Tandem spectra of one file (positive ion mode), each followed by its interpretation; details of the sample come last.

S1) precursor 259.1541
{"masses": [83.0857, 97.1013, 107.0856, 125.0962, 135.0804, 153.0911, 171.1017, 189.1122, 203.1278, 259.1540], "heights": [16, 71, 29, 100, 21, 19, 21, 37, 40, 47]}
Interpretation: The ion is C13H23O5+. Confidence 1.00. RT 6.5 min.
Annotated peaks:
83.0857 = C6H11+
97.1013 = C7H13+
107.0856 = C8H11+
125.0962 = C8H13O+
135.0804 = C9H11O+
153.0911 = C9H13O2+
171.1017 = C9H15O3+ loss of C4H8O2
189.1122 = C9H17O4+ loss of C4H6O
203.1278 = C10H19O4+ loss of C3H4O
259.1540 = C13H23O5+ precursor

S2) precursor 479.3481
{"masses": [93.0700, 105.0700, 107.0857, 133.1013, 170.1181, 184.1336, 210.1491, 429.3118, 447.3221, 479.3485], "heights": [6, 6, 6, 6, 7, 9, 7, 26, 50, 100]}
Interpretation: C27H47N2O5+; most likely C27H46N2O5 as [M+H]+. No structure assigned. Confidence 0.97. RT 6.5 min.
Annotated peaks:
93.0700 = C7H9+
105.0700 = C8H9+
107.0857 = C8H11+
133.1013 = C10H13+
170.1181 = C9H16NO2+
184.1336 = C10H18NO2+
210.1491 = C12H20NO2+
429.3118 = C26H41N2O3+ loss of CH6O2
447.3221 = C26H43N2O4+ loss of CH4O
479.3485 = C27H47N2O5+ precursor

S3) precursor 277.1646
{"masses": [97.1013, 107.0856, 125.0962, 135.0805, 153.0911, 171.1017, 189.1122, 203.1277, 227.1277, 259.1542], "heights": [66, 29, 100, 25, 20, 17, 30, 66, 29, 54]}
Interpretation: C13H25O6+; most likely C13H24O6 as [M+H]+. No structure assigned. Confidence 1.00. RT 6.5 min.
Annotated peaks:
97.1013 = C7H13+
107.0856 = C8H11+
125.0962 = C8H13O+
135.0805 = C9H11O+
171.1017 = C9H15O3+
189.1122 = C9H17O4+ loss of C4H8O2
203.1277 = C10H19O4+ loss of C3H6O2
227.1277 = C12H19O4+ loss of CH6O2
259.1542 = C13H23O5+ loss of H2O
Chance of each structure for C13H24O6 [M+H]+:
9-O-(2,3-dihydroxypropyl) 1-O-methyl nonanedioate, COC(=O)CCCCCCCC(=O)OCC(O)CO (in silico): 0.07
other: 0.93

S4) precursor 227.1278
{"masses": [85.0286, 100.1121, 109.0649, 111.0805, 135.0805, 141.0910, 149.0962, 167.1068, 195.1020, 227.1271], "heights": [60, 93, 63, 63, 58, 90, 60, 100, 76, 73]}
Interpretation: The ion is C12H19O4+. Confidence 0.99. Possibly an in-source product of S3. RT 6.5 min.
Annotated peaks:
85.0286 = C4H5O2+
109.0649 = C7H9O+
111.0805 = C7H11O+
135.0805 = C9H11O+ loss of C3H8O3
141.0910 = C8H13O2+ loss of C4H6O2
149.0962 = C10H13O+ loss of C2H6O3
167.1068 = C10H15O2+ loss of C2H4O2
195.1020 = C11H15O3+ loss of CH4O
227.1271 = C12H19O4+ precursor

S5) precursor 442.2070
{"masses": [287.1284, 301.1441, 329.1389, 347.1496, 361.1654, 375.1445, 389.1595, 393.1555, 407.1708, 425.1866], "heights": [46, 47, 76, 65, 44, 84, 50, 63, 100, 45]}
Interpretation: C21H32NO9+; most likely C21H28O9 as [M+NH4]+. No structure assigned. Confidence 0.98. RT 6.6 min.
Annotated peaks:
301.1441 = C18H21O4+
329.1389 = C19H21O5+
347.1496 = C19H23O6+ loss of C2H9NO3
361.1654 = C20H25O6+ loss of CH7NO3
375.1445 = C20H23O7+ loss of CH9NO2
389.1595 = C21H25O7+ loss of 2 H2O + NH3
393.1555 = C20H25O8+ loss of CH7NO
407.1708 = C21H27O8+ loss of H2O + NH3

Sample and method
Acquired on: Q Exactive
Sample metadata: run type: standard; material: DOM standard
Title: Moorea2021 Diel PearlJam Recharge
Keywords: Coral reefs, DOM
Repository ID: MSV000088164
